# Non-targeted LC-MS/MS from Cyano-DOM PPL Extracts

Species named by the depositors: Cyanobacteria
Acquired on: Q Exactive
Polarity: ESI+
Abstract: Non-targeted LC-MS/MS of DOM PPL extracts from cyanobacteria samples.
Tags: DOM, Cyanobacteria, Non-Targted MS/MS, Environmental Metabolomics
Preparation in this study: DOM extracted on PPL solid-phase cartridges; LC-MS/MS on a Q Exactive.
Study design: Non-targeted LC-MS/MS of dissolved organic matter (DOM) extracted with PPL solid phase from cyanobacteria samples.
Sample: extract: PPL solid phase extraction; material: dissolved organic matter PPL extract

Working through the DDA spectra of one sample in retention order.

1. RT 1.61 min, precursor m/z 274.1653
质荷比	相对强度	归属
84.0809	6	C5H10N+
101.0170	4
108.0446	1
128.1070	100	C7H14NO+
136.0392	5	C7H6NO2+
186.1484	1
204.0437	6
211.0712	11
216.1228	1
228.1599	3
256.0762	1
256.1536	3
257.1134	1
274.1649	82	C13H24NO5+ precursor
Identity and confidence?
Ion formula C13H24NO5+; adduct and structure open. Confidence 0.96.

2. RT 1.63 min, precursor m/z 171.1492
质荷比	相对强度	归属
55.0544	3	C4H7+
58.0653	58	C3H8N+
59.0492	1
69.0698	1
72.0807	1
73.0648	1
73.0759	1
79.0542	1
81.0573	1
82.0652	2
89.0710	1
94.0652	1
95.0857	1
96.0809	10	C6H10N+
113.1074	5	C6H13N2+
114.0914	3	C6H12NO+
119.0855	1
136.1119	1
153.1385	5	C9H17N2+
154.1225	12	C9H16NO+
171.1489	100	C9H19N2O+ precursor
What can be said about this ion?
Likely formula C9H18N2O ([M+H]+, ion C9H19N2O+). Confidence 0.98.
Ranked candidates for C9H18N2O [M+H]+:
- 0.38 CC1(C)CC(=NO)CC(C)(C)N1
- 0.62 not listed

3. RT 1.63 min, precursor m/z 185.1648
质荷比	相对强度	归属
58.0653	9	C3H8N+
81.0700	1
83.0494	1
84.0808	1	C5H10N+
84.9598	3
94.0654	1
95.0857	1
107.0856	1
112.0759	32	C6H10NO+
114.9565	4
115.9642	3
116.9721	5
117.9799	12
123.1169	25	C9H15+
132.9668	3
133.9744	1
139.9877	1
143.9590	1
143.9968	1
161.9696	4
168.1382	11	C10H18NO+
185.1647	100	C10H21N2O+ precursor
What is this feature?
Ion formula C10H21N2O+; adduct and structure open. Confidence 0.96.

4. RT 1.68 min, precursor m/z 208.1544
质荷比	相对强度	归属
55.0545	1
56.0497	1
58.0653	1	C3H8N+
59.0493	4	C3H7O+
69.0698	1
70.0652	10	C4H8N+
74.0601	3	C3H8NO+
79.0543	1
86.0965	1
88.0759	6	C4H10NO+
94.0654	1
96.0810	2	C6H10N+
104.0704	1
114.0915	2	C6H12NO+
115.0993	1
124.0392	1
132.1019	5	C6H14NO2+
146.1176	25	C7H16NO2+
149.0597	2
150.1125	8	C6H16NO3+
208.1542	100	C9H22NO4+ precursor
Which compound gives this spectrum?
Ion formula C9H22NO4+; adduct and structure open. Confidence 1.00.
Ranked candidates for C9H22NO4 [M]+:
- 0.19 tris(2-hydroxyethyl)-(2-hydroxypropyl)azanium, CC(O)C[N+](CCO)(CCO)CCO
- 0.81 not listed

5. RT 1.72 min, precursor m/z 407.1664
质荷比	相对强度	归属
84.0446	11	C4H6NO+
96.0446	3
97.0287	1
98.0603	5	C5H8NO+
109.0288	2
126.0551	57	C6H8NO2+
138.0549	100	C7H8NO2+
144.0657	20	C6H10NO3+
168.0655	35	C8H10NO3+
186.0760	45	C8H12NO4+
204.0867	71	C8H14NO5+
216.2150	1
222.7545	1
252.0515	1
389.1562	3
407.1682	1	C16H27N2O10+ precursor
Identity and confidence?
Ion formula C16H27N2O10+; adduct and structure open. Likely class: Organooxygen compounds. Confidence 1.00.

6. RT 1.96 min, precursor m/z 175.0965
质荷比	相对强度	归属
55.0545	4
59.0493	11	C3H7O+
69.0335	5	C4H5O+
71.0492	19	C4H7O+
72.0444	10
73.0648	8	C4H9O+
83.0492	15	C5H7O+
85.0285	100	C4H5O2+
85.0649	10	C5H9O+
87.0442	6	C4H7O2+
88.0217	7
89.0599	3
99.0443	16	C5H7O2+
101.0601	17	C5H9O2+
111.0442	8	C6H7O2+
113.0599	6	C6H9O2+
126.9555	7
130.0321	7
133.9499	3
144.9660	5
151.9388	3
151.9606	2
Best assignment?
Ion formula C8H15O4+; adduct and structure open. Confidence 1.00.

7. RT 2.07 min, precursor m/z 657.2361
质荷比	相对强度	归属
84.0445	14	C4H6NO+
96.0445	9	C5H6NO+
98.0603	6	C5H8NO+
109.0285	5	C6H5O2+
124.0393	9	C6H6NO2+
126.0550	100	C6H8NO2+
138.0548	50	C7H8NO2+
144.0655	7	C6H10NO3+
168.0654	88	C8H10NO3+
186.0758	21	C8H12NO4+
196.0603	9	C9H10NO4+
204.0866	39	C8H14NO5+
210.0760	5	C10H12NO4+
214.0709	25	C9H12NO5+
222.0973	9	C8H16NO6+
256.0816	63	C11H14NO6+
274.0921	69	C11H16NO7+
287.1230	5	C12H19N2O6+
292.1027	22	C11H18NO8+
305.1342	5
477.1707	20	C19H29N2O12+
495.1813	18	C19H31N2O13+
Annotation?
Ion formula C25H41N2O18+; adduct and structure open. Likely class: Organooxygen compounds. Confidence 1.00.

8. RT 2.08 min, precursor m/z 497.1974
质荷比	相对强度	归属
60.0445	1
84.0445	12	C4H6NO+
96.0445	4
97.0287	1
98.0602	5	C5H8NO+
109.0286	2
126.0550	54	C6H8NO2+
127.0389	1
127.0583	1
138.0549	100	C7H8NO2+
144.0656	15	C6H10NO3+
168.0655	36	C8H10NO3+
169.0688	1
170.0705	1
186.0760	33	C8H12NO4+
204.0867	67	C8H14NO5+ HexNAc oxonium
206.0920	1
222.0975	6
256.0818	2
274.0922	1
276.1084	10	C11H18NO7+ (*C1C(CO)OC(O)C(NC(C)=O)C1OC(C)C(=O)O)
479.1834	1
Annotation?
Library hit: (NAG)(NAM)-None; C19H32N2O13; [M+H]+; CC(=O)NC1C(OC2C(CO)OC(O)C(NC(C)=O)C2OC(C)C(=O)O)OC(CO)C(O)C1O. Compound class: Organic oxygen compounds > Organooxygen compounds.

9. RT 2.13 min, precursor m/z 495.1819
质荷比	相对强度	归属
84.0445	15	C4H6NO+
96.0445	9	C5H6NO+
98.0603	9	C5H8NO+
108.0445	5	C6H6NO+
124.0394	9	C6H6NO2+
126.0550	100	C6H8NO2+
138.0548	45	C7H8NO2+
144.0655	6	C6H10NO3+
150.0552	6	C8H8NO2+
168.0654	77	C8H10NO3+
186.0759	19	C8H12NO4+
196.0599	7	C9H10NO4+
204.0865	31	C8H14NO5+
210.0762	5	C10H12NO4+
214.0708	21	C9H12NO5+
222.0980	6	C8H16NO6+
238.0710	5	C11H12NO5+
256.0816	53	C11H14NO6+
274.0922	46	C11H16NO7+
287.1237	5	C12H19N2O6+
292.1028	16	C11H18NO8+
477.1720	9	C19H29N2O12+
Best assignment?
Ion formula C19H31N2O13+; adduct and structure open. Likely class: Organooxygen compounds. Confidence 0.99.

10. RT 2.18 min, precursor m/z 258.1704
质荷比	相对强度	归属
70.0651	6	C4H8N+
182.1174	12	C10H16NO2+
212.1281	1
222.1487	2
240.1595	100	C13H22NO3+
258.1702	59	C13H24NO4+ precursor
Which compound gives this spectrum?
Likely formula C13H23NO4 ([M+H]+, ion C13H24NO4+). Confidence 0.87.

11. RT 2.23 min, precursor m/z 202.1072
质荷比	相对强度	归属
58.0652	3
59.0493	40	C3H7O+
75.0441	5	C3H7O2+
82.0652	22	C5H8N+
83.0492	12	C5H7O+
84.0445	13	C4H6NO+
97.0650	6	C6H9O+
100.0759	36	C5H10NO+
110.0602	100	C6H8NO+
115.0757	3
124.0757	13	C7H10NO+
125.0597	62	C7H9O2+
126.0549	17	C6H8NO2+
142.0862	94	C7H12NO2+
143.0704	3
145.0066	27
152.0705	90	C8H10NO2+
156.0225	9
160.0604	4
166.0861	3
184.0965	21	C9H14NO3+
202.1065	10	C9H16NO4+ precursor
What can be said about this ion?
Ion formula C9H16NO4+; adduct and structure open. Confidence 0.93.

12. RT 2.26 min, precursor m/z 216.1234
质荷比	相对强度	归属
58.0653	7	C3H8N+
74.0362	5
82.0652	15	C5H8N+
84.0445	10	C4H6NO+
89.0599	8	C4H9O2+
97.0651	20	C6H9O+
98.0603	9	C5H8NO+
100.0760	17	C5H10NO+
101.0600	8	C5H9O2+
110.0603	35	C6H8NO+
112.0759	9	C6H10NO+
114.0915	4	C6H12NO+
115.0755	11	C6H11O2+
124.0757	61	C7H10NO+
125.0597	75	C7H9O2+
142.0863	100	C7H12NO2+
152.0706	12	C8H10NO2+
156.1019	10	C8H14NO2+
157.0859	21	C8H13O3+
166.0862	6	C9H12NO2+
184.0966	39	C9H14NO3+
216.1233	69	C10H18NO4+ precursor
Best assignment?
Ion formula C10H18NO4+; adduct and structure open. Confidence 1.00.
Ranked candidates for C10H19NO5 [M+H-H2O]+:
- 0.15 N-(4-hydroxy-5,6-dimethoxy-2-methyloxan-3-yl)acetamide, COC1OC(C)C(NC(C)=O)C(O)C1OC
- 0.05 COC1C(O)OC(C)C(NC(C)=O)C1OC (in silico)
- 0.80 not listed

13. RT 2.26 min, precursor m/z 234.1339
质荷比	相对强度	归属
82.0652	9	C5H8N+
84.0445	8	C4H6NO+
86.0602	5	C4H8NO+
97.0651	6	C6H9O+
98.0603	4	C5H8NO+
100.0760	4	C5H10NO+
101.0601	8	C5H9O2+
110.0603	21	C6H8NO+
111.0443	6	C6H7O2+
124.0758	54	C7H10NO+
125.0597	49	C7H9O2+
142.0863	82	C7H12NO2+
152.0710	4
155.0706	3
156.1020	8	C8H14NO2+
157.0859	4
166.0860	7	C9H12NO2+
173.0808	7	C8H13O4+
174.1487	4
184.0967	100	C9H14NO3+
216.1232	17	C10H18NO4+
217.1071	16	C10H17O5+
Identity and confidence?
Ion formula C10H20NO5+; adduct and structure open. Confidence 1.00.

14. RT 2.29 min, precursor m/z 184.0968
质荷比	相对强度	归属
59.0493	1
60.0445	2
67.0542	2
82.0414	2
82.0652	19	C5H8N+
83.0492	3
92.0495	1
97.0650	7	C6H9O+
100.0759	4	C5H10NO+
109.0524	2
110.0602	38	C6H8NO+
111.0442	3
112.0758	4
113.0598	2
114.0915	3
124.0757	93	C7H10NO+
125.0596	67	C7H9O2+
142.0862	100	C7H12NO2+
143.0702	2
152.0705	4	C8H10NO2+
166.0860	4	C9H12NO2+
184.0965	19	C9H14NO3+ precursor
Identity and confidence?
Ion formula C9H14NO3+; adduct and structure open. Possibly formed in the source. Confidence 0.99.

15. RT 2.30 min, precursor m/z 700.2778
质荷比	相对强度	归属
84.0445	6	C4H6NO+
96.0445	3
98.0604	4
109.0287	1
126.0550	36	C6H8NO2+
127.0389	1
138.0548	98	C7H8NO2+
144.0655	15	C6H10NO3+
168.0654	43	C8H10NO3+
186.0759	43	C8H12NO4+
204.0866	100	C8H14NO5+
222.0974	9	C8H16NO6+
276.1076	13	C11H18NO7+
479.1862	6	C19H31N2O12+
What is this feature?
Likely formula C27H45N3O18 ([M+H]+, ion C27H46N3O18+). Likely class: Organooxygen compounds. Confidence 0.99.
Ranked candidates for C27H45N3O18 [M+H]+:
- 0.47 CC(=O)NC1C(O)OC(CO)C(OC2OC(CO)C(OC3OC(CO)C(O)C(O)C3NC(C)=O)C(OC(C)C(=O)O)C2NC(C)=O)C1O
- 0.53 not listed

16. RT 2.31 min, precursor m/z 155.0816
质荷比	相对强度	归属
58.0653	1
71.0603	2	C3H7N2+
85.0761	1
86.0601	12	C4H8NO+
95.0605	1
96.0445	16	C5H6NO+
109.0761	1
113.0711	13	C5H9N2O+
113.9637	1
123.0550	2	C6H7N2O+
137.0707	2	C7H9N2O+
138.0785	30	C7H10N2O+•
141.0655	6	C6H9N2O2+
155.0813	100	C7H11N2O2+ precursor
Which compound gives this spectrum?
Likely formula C7H10N2O2 ([M+H]+, ion C7H11N2O2+). Confidence 0.91.

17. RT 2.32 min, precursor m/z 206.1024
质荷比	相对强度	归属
58.0653	2
70.0288	2
71.0491	7	C4H7O+
72.0444	18	C3H6NO+
72.0808	2
73.0285	7	C3H5O2+
73.0649	3
89.0599	11	C4H9O2+
90.0552	83	C3H8NO2+
98.0240	16	C4H4NO2+
99.0444	4
100.0396	12	C4H6NO2+
105.0700	2
110.0602	4
116.0344	33	C4H6NO3+
128.0706	30	C6H10NO2+
146.0817	11	C6H12NO3+
147.0804	9
160.0968	13	C7H14NO3+
170.0811	44	C8H12NO3+
188.0916	100	C8H14NO4+
206.1020	35	C8H16NO5+ precursor
Annotation?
Likely formula C8H15NO5 ([M+H]+, ion C8H16NO5+). Likely class: Carboxylic acids and derivatives. Confidence 1.00.
Ranked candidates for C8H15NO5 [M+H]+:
- 0.10 3-[(2,3-dihydroxy-3-methylbutanoyl)amino]propanoic acid, CC(C)(O)C(O)C(=O)NCCC(=O)O
- 0.05 3-[(2,4-dihydroxy-3-methylbutanoyl)amino]propanoic acid, CC(CO)C(O)C(=O)NCCC(=O)O
- 0.85 not listed

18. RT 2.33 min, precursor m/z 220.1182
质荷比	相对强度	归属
58.0654	10	C3H8N+
59.0494	29	C3H7O+
60.0446	7	C2H6NO+
60.0810	9	C3H10N+
82.0653	17	C5H8N+
83.0492	12	C5H7O+
84.0445	12	C4H6NO+
100.0759	24	C5H10NO+
102.0553	6	C4H8NO2+
110.0603	90	C6H8NO+
111.0443	8	C6H7O2+
124.0758	12	C7H10NO+
125.0598	63	C7H9O2+
126.0550	21	C6H8NO2+
128.0705	13	C6H10NO2+
133.0648	13
142.0863	99	C7H12NO2+
152.0706	100	C8H10NO2+
161.0597	56
184.0967	40	C9H14NO3+
202.1073	8	C9H16NO4+
220.1181	15	C9H18NO5+ precursor
Which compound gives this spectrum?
Likely formula C9H17NO5 ([M+H]+, ion C9H18NO5+). Likely class: Organooxygen compounds. Confidence 1.00.
Ranked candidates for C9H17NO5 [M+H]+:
- 0.25 N-(2,4-dihydroxy-5-methoxy-6-methyloxan-3-yl)acetamide, COC1C(C)OC(O)C(NC(C)=O)C1O
- 0.08 COC1C(O)OC(C)C(NC(C)=O)C1O
- 0.67 not listed

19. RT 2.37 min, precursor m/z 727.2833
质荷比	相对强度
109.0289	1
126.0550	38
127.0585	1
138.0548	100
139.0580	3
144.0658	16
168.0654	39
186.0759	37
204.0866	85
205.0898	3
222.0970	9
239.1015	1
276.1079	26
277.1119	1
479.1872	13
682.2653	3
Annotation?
Unknown.

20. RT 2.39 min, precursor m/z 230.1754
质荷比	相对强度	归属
58.0652	1
70.0651	1
81.0699	1
84.0809	1	C5H10N+
87.0443	1
98.0603	1	C5H8NO+
113.0235	1	C5H5O3+
128.0706	4	C6H10NO2+
128.1070	25	C7H14NO+
138.0546	1
141.0545	1
153.0542	1
156.0650	1
166.0863	2
170.1172	1
184.0602	4
194.0808	1
194.1539	2	C12H20NO+
212.0920	3
212.1288	1
212.1644	13	C12H22NO2+
230.1752	100	C12H24NO3+ precursor
Identity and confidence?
Likely formula C12H23NO3 ([M+H]+, ion C12H24NO3+). Confidence 0.84.
